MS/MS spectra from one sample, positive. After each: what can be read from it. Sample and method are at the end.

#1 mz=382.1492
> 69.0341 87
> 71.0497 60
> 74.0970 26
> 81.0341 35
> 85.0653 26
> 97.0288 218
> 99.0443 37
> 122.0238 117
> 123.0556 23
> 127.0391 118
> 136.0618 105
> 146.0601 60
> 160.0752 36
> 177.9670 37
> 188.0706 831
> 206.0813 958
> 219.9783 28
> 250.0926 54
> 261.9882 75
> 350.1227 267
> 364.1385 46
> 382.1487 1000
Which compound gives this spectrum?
Peaks explained: 206.0813 C11H12NO3+, 188.0706 C11H10NO2+, 127.0391 C6H7O3+, 97.0288 C5H5O2+. Level 4: C18H23NO8 | [M+H]+. Retention time: 0.3 min.

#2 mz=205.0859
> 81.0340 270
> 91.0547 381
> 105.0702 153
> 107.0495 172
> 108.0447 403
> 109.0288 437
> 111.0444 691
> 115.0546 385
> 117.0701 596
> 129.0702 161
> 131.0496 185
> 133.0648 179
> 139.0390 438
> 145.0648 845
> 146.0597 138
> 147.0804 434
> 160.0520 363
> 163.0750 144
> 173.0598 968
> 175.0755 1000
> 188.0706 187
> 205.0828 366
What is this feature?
Main product ions: 175.0755 C11H11O2+, 173.0598 C11H9O2+, 145.0648 C10H9O+, 111.0444 C6H7O2+. The ion is C12H13O3+. Estimated probability 1.00. Retention time: 0.4 min.

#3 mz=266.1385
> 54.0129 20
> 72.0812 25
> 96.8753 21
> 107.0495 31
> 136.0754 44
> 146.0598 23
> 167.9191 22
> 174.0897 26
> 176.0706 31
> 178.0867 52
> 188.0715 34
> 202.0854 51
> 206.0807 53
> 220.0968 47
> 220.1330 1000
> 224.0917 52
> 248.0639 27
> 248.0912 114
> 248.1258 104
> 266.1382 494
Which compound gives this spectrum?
The ion is C14H20NO4+. Estimated probability 0.96. Retention time: 0.8 min.

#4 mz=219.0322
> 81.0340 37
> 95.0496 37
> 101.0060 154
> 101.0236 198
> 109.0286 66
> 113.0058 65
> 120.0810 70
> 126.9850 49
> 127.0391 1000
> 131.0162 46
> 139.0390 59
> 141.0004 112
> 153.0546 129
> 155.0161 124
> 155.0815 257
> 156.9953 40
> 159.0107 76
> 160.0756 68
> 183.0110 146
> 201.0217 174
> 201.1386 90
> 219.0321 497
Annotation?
Tentative composition C8H11O5S+. Estimated probability 0.82. Retention time: 0.3 min.

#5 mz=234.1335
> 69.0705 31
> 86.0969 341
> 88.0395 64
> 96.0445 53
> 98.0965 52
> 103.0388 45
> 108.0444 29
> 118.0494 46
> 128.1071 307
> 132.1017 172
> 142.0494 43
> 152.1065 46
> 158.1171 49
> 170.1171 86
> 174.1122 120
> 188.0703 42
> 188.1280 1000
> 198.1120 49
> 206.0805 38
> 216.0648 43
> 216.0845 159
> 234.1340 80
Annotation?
C10H20NO5+; most likely C10H19NO5 as [M+H]+. No structure assigned. Estimated probability 0.94. Retention time: 0.3 min.
Structure candidates for C10H19NO5 [M+H]+, most likely first: 0.16 CC(C)CC(NCC(O)CC(=O)O)C(=O)O (in silico); 0.11 CC(C)CC(NCCC(O)C(=O)O)C(=O)O; 0.73 something else

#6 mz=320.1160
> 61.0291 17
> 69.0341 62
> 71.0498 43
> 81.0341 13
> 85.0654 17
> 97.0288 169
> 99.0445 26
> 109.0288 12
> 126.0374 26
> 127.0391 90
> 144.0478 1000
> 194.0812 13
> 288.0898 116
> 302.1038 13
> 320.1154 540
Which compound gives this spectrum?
Level 4: C13H21NO6S | [M+H]+. Retention time: 0.3 min.

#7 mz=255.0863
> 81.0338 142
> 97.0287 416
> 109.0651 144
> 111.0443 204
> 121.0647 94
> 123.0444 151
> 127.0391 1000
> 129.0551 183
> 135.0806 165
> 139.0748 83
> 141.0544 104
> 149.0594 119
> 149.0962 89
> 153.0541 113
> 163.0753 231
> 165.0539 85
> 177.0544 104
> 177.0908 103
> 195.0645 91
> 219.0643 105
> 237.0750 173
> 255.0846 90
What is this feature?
The ion is C12H15O6+. Estimated probability 1.00. Retention time: 0.6 min.

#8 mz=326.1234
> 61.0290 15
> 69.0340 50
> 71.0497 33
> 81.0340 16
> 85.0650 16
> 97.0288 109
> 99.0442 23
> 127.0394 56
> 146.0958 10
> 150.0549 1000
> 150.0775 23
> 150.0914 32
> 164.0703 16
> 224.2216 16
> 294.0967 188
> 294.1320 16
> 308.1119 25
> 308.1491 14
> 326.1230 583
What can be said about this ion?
The ion is C15H20NO7+. Estimated probability 0.98. Retention time: 0.4 min.

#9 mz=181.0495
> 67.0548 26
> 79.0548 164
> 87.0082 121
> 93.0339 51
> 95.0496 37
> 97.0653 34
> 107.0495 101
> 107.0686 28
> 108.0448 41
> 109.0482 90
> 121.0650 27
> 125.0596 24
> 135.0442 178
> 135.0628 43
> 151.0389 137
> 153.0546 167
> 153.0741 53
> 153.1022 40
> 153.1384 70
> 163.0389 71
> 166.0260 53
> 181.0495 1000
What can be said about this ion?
The ion is C9H9O4+. Estimated probability 0.99. Retention time: 0.8 min.

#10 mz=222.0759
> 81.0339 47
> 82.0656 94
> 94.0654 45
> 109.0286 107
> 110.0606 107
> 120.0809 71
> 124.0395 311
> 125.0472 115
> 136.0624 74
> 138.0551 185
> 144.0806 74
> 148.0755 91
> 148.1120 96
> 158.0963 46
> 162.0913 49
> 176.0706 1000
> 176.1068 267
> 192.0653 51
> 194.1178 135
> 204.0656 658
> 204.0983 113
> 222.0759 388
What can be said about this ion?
C11H12NO4+; most likely C11H11NO4 as [M+H]+. No structure assigned. Estimated probability 0.94. Retention time: 0.3 min.

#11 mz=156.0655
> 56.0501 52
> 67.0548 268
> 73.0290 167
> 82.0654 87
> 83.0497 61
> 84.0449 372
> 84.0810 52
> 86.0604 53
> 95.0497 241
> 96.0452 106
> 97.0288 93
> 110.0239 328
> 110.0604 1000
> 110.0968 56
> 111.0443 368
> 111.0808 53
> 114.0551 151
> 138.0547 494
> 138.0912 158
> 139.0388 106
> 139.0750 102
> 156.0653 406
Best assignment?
The ion is C7H10NO3+. Estimated probability 0.98. Retention time: 0.5 min.

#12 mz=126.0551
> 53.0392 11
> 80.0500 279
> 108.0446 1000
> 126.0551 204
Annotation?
The ion is C6H8NO2+. Estimated probability 0.99. Retention time: 0.6 min.

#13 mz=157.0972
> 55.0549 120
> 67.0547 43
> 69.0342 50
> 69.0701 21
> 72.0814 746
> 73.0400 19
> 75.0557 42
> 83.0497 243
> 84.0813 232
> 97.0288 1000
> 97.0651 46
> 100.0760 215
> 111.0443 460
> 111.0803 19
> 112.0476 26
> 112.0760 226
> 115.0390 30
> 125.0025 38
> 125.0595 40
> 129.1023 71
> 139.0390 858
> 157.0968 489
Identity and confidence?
The ion is C7H13N2O2+. Class: Carboxylic acids and derivatives. Possibly formed in the source. Estimated probability 1.00. Retention time: 0.4 min.

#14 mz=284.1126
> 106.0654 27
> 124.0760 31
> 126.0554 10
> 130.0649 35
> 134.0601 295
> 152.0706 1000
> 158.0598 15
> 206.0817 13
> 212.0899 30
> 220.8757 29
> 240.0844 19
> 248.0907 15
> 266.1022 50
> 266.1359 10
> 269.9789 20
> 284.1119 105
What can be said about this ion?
Assigned ions: 266.1022 C13H16NO5+, 152.0706 C8H10NO2+, 134.0601 C8H8NO+. C13H18NO6+; most likely C13H17NO6 as [M+H]+. No structure assigned. Estimated probability 0.75. Retention time: 0.5 min.

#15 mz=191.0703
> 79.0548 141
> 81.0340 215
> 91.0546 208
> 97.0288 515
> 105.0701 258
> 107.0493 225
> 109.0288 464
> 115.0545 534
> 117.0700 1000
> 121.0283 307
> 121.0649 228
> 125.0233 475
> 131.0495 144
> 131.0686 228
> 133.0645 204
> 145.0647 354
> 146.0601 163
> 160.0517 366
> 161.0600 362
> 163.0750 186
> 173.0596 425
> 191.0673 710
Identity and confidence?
Not annotated. Retention time: 0.5 min.

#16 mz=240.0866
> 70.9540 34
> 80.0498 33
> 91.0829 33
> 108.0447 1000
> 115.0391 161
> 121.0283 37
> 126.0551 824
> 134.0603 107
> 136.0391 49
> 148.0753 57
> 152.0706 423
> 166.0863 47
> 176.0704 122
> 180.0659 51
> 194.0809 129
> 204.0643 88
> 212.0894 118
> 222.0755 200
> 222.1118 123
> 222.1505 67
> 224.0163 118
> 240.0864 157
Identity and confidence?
C11H14NO5+; most likely C11H13NO5 as [M+H]+. No structure assigned. Estimated probability 0.94. Retention time: 0.9 min.

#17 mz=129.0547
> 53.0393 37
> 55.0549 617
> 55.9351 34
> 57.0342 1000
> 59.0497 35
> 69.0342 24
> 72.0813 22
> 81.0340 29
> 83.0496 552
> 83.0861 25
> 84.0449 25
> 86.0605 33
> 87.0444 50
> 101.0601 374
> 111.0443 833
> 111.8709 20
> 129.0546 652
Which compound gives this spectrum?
The ion is C6H9O3+. Estimated probability 0.99. Retention time: 0.6 min.

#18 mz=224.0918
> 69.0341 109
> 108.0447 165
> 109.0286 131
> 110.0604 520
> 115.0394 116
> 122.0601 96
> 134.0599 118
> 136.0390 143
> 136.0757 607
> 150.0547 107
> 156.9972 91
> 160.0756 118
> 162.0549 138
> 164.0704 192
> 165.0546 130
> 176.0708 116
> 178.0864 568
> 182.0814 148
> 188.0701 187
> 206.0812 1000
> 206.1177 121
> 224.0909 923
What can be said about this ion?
C11H14NO4+; most likely C11H13NO4 as [M+H]+. No structure assigned. Estimated probability 0.84. Retention time: 0.8 min.

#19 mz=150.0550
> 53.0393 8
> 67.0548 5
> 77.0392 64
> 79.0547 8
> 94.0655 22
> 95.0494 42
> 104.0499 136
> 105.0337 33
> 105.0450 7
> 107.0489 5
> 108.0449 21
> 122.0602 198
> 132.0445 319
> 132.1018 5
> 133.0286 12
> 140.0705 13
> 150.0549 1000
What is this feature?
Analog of Jineol (Oc1cnc2c(O)cccc2c1); mass difference -12.0000, -C. Formula C8H7NO2, [M+H]+. The link is tentative. Retention time: 0.6 min.

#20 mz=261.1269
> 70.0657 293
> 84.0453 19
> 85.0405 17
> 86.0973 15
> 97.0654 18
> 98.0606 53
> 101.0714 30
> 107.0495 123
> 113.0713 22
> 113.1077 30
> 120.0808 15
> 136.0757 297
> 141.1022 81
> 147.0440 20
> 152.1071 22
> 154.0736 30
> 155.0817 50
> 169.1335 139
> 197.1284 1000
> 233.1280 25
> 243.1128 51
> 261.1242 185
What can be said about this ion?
C11H21N2O3S+; most likely C11H20N2O3S as [M+H]+. No structure assigned. Class: Carboxylic acids and derivatives. Estimated probability 0.93. Retention time: 0.6 min.

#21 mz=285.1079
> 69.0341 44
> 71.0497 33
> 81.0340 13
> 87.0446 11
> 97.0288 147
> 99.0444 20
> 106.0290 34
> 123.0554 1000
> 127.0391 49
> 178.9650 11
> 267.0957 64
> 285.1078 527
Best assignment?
C12H17N2O6+; most likely C12H17N2O6 as [M]+. No structure assigned. Class: Organooxygen compounds. Estimated probability 0.78. Retention time: 0.3 min.
Structure candidates for C12H17N2O6 [M]+, most likely first: 0.13 NC(=O)c1ccc[n+](C2OC(CO)C(O)C(O)C2O)c1 (in silico); 0.06 NC(=O)c1ccc[n+](CC2OC(O)C(O)C(O)C2O)c1 (in silico); 0.81 something else

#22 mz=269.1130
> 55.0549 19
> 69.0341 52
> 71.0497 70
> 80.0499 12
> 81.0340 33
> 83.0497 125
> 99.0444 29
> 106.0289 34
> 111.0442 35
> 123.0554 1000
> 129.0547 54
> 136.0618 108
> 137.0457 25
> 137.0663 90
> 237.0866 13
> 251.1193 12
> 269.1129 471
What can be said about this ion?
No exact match. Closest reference: Nicotinamide riboside, NC(=O)c1ccc[n+](C2OC(CO)C(O)C2O)c1 ([M]+ 255.0975), shifted by +14.0157 (+CH2). That gives C12H17N2O5+. The link is tentative. Retention time: 0.3 min.

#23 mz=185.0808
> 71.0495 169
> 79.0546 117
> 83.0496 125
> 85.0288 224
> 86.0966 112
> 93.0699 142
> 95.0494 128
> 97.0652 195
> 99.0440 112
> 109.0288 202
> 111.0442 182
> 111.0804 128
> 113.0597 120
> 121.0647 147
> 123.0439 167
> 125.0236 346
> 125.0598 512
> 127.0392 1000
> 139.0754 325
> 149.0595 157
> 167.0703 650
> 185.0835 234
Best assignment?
Assigned ions: 167.0703 C9H11O3+, 127.0392 C6H7O3+, 125.0598 C7H9O2+, 125.0236 C6H5O3+. Level 4: C9H12O4 | [M+H]+. Retention time: 0.7 min.

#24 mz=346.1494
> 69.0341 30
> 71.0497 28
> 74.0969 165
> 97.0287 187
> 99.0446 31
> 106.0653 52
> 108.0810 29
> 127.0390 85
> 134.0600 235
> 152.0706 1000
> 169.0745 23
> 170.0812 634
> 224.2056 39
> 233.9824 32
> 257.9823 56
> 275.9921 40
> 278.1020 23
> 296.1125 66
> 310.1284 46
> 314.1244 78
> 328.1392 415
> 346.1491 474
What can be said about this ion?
The ion is C15H24NO8+. Estimated probability 1.00. Retention time: 0.4 min.

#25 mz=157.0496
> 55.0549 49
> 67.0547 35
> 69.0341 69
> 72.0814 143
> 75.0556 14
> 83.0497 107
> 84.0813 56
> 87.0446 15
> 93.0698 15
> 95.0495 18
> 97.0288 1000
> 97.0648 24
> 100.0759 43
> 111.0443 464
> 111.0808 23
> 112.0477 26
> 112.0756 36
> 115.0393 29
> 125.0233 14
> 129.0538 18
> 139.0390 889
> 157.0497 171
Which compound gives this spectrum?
Fragments: 139.0390 C7H7O3+, 111.0443 C6H7O2+, 97.0288 C5H5O2+, 83.0497 C5H7O+. C7H9O4+; most likely C7H8O4 as [M+H]+. No structure assigned. Estimated probability 0.75. Retention time: 0.5 min.
Structure candidates for C7H8O4 [M+H]+, most likely first: 0.12 4-carboxymethyl-3-methylbut-2-en-1,4-olide, CC1=CC(=O)OC1CC(=O)O; 0.04 3-(5-oxo-2H-furan-4-yl)propanoic acid, O=C(O)CCC1=CCOC1=O; 0.84 something else

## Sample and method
Listed for the study as a whole: Botrytis cinerea, Bacillus subtilis
MS platform: Q Exactive HF
Method: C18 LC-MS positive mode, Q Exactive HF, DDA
Title: Botrytis-Bacillus - Interaction
Repository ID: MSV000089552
